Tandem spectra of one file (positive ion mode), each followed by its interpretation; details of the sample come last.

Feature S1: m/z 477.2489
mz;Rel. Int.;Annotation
163.073;1000;C10H11O2+
239.127;785;C13H19O4+
117.087;206;
240.130;104;
164.078;103;
105.029;33;
Call: Ion formula C26H37O8+; adduct and structure open. Likely class: Benzene and substituted derivatives. Retention time: 206 s.

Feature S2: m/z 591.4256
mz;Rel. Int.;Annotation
411.362;1000;C29H47O+
412.365;335;
591.428;83;C35H59O7+ precursor
429.373;74;C29H49O2+
413.369;56;
589.430;34;
Call: Ion C35H59O7+, likely [M+H]+ of C35H58O7; structure open. Retention time: 315 s.
Candidates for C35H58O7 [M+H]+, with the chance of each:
- CCC(CCC(C)C1CCC2C3C(=O)C=C4CC(OC5OC(CO)C(O)C(O)C5O)CCC4(C)C3CCC12C)C(C)C (0.47)
- something else (0.53)

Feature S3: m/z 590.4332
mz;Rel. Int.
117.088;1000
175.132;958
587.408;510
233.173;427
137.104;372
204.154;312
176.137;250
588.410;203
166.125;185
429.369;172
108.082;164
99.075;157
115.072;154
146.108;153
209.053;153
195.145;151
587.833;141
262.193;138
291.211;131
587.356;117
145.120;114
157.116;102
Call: Not annotated. Retention time: 325 s.

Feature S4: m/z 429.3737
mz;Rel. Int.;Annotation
429.372;1000;
411.361;844;C29H47O+ (loss of H2O)
393.350;276;C29H45+ (loss of 2 H2O)
412.369;270;
427.365;167;
163.149;118;C12H19+
394.354;100;
297.257;97;C22H33+
219.214;85;
409.383;77;
211.158;74;
273.258;73;C20H33+
175.147;70;C13H19+
427.300;69;
243.175;66;C17H23O+
409.342;66;
119.084;63;C9H11+
413.375;62;
111.113;60;
137.127;60;
383.366;60;C28H47+ (loss of CH2O2)
135.111;55;
Call: Tentative composition C29H49O2+. Retention time: 358 s.

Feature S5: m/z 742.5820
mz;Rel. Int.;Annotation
262.251;1000;C18H32N+
562.519;624;C36H68NO3+
724.573;557;C42H78NO8+ (loss of H2O)
725.580;402;
544.510;290;C36H66NO2+
545.512;260;C33H69O5+
280.263;240;C18H34NO+
263.258;220;
740.572;187;
563.520;178;
546.530;177;
108.084;162;
739.566;133;
738.593;110;
117.085;104;
233.226;97;C17H29+
245.224;92;C18H29+
233.178;88;
532.501;85;C35H66NO2+
438.288;83;
433.297;81;
726.576;79;
Call: Ion C42H80NO9+, likely [M+H]+ of C42H79NO9; structure open. Likely class: Sphingolipids. Retention time: 388 s.

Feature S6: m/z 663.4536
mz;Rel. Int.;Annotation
663.454;1000;C42H64O4P+ precursor
607.391;540;C38H56O4P+ (loss of C4H8)
551.329;418;C34H48O4P+
495.266;370;C30H40O4P+
608.396;251;
552.332;189;
496.269;119;
439.202;105;C26H32O4P+
117.087;94;
175.130;78;
383.141;75;C22H24O4P+
233.174;56;
166.126;50;
327.077;40;
609.392;39;
108.081;36;
251.044;35;
553.340;32;C34H50O4P+
115.070;27;
440.210;24;
204.154;21;
99.075;21;
Call: Neutral formula C42H63O4P ([M+H]+); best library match Tris(2,4-di-tert-butylphenyl)phosphate, SMILES CC(C)(C)c1cc(C(C)(C)C)ccc1OP(=O)(Oc1ccc(C(C)(C)C)cc1C(C)(C)C)Oc1ccc(C(C)(C)C)cc1C(C)(C)C. Compound class: Organic phosphoric acids and derivatives. Retention time: 383 s.

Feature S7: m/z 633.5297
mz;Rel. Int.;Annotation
299.258;1000;C18H35O3+
281.247;523;C18H33O2+
300.261;226;
317.268;142;C18H37O4+
263.237;122;C18H31O+
149.057;120;
282.251;98;
337.105;67;
245.225;65;C18H29+
297.241;52;C18H33O3+
279.234;50;C18H31O2+
318.275;43;
155.142;38;
315.253;36;
Call: Ion formula C36H73O8+; adduct and structure open. Likely class: Fatty Acyls. Retention time: 255 s.

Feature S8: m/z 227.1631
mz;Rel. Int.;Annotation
209.153;1000;C13H21O2+ (loss of H2O)
99.038;334;
191.141;234;C13H19O+ (loss of 2 H2O)
211.131;209;C12H19O3+ (loss of CH4)
167.143;155;C11H19O+ (loss of C2H4O2)
151.110;145;C10H15O+ (loss of C3H8O2)
123.078;127;
133.100;122;C10H13+ (loss of C3H10O3)
149.130;113;C11H17+ (loss of C2H6O3)
203.108;110;
93.063;81;
173.125;72;
125.093;69;
109.097;67;
153.085;67;
193.122;63;C12H17O2+ (loss of CH6O)
143.087;57;
146.061;55;
185.991;51;
210.156;48;
123.111;46;
105.064;45;
Call: Ion formula C13H23O3+; adduct and structure open. Retention time: 212 s.

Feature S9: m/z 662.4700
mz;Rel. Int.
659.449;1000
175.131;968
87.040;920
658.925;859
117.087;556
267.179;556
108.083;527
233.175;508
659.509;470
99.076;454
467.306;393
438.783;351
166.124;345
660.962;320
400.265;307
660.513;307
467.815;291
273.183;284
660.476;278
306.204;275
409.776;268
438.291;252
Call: Not annotated. Retention time: 353 s.

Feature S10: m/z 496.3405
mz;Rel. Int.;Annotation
496.341;1000;C24H51NO7P+ precursor
184.073;391;C5H15NO4P+
104.101;122;
493.305;80;
494.285;53;
478.326;52;C24H49NO6P+ (loss of H2O)
261.112;47;
188.097;38;
269.218;34;
441.392;31;
229.206;30;
479.331;29;
239.053;28;
210.089;27;
258.107;27;C8H21NO6P+
231.102;25;C14H15O3+
83.081;24;
211.142;24;
479.305;22;
163.110;21;C11H15O+
194.074;21;
199.114;21;
Call: Ion formula C24H51NO7P+; adduct and structure open. Likely class: Glycerophospholipids. Retention time: 264 s.

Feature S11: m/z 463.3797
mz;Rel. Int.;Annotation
445.366;1000;C29H49O3+ (loss of H2O)
427.358;285;C29H47O2+ (loss of 2 H2O)
446.375;261;
461.362;203;
175.147;195;C13H19+
463.386;175;
428.358;157;
343.337;137;C25H43+
193.124;135;
341.319;135;C25H41+
235.243;130;C17H31+
249.149;122;C15H21O3+
149.128;119;
177.090;119;C11H13O2+
147.131;115;
85.099;113;
443.352;108;
231.174;106;C16H23O+
123.082;100;
263.161;100;C16H23O3+
155.068;95;
347.249;91;
Call: Tentative composition C29H51O4+. Retention time: 337 s.

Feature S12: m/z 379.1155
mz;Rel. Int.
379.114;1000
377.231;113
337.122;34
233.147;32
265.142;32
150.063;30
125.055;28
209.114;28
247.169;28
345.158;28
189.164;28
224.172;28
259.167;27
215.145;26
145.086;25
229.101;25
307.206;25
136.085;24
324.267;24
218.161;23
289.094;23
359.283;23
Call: Unknown. Retention time: 237 s.

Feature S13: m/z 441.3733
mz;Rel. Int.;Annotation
423.361;1000;C30H47O+ (loss of H2O)
441.372;604;C30H49O2+ precursor
405.352;460;C30H45+ (loss of 2 H2O)
235.167;255;C15H23O2+
424.367;178;
327.265;140;C23H35O+
269.227;131;C20H29+
406.353;122;
205.194;118;C15H25+
219.172;102;C15H23O+
219.213;95;
231.170;93;
191.177;89;C14H23+
201.162;88;C15H21+
345.281;88;C23H37O2+ (loss of C7H12)
189.161;85;
231.206;84;
95.080;79;
149.129;79;
217.194;76;C16H25+
425.381;76;
135.115;73;C10H15+
Call: Ion formula C30H49O2+; adduct and structure open. Retention time: 330 s.

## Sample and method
Species: Homo sapiens
Acquired on: maXis
Sample metadata: clinical group: healthy; material: skin
Study: DrugMetabolism
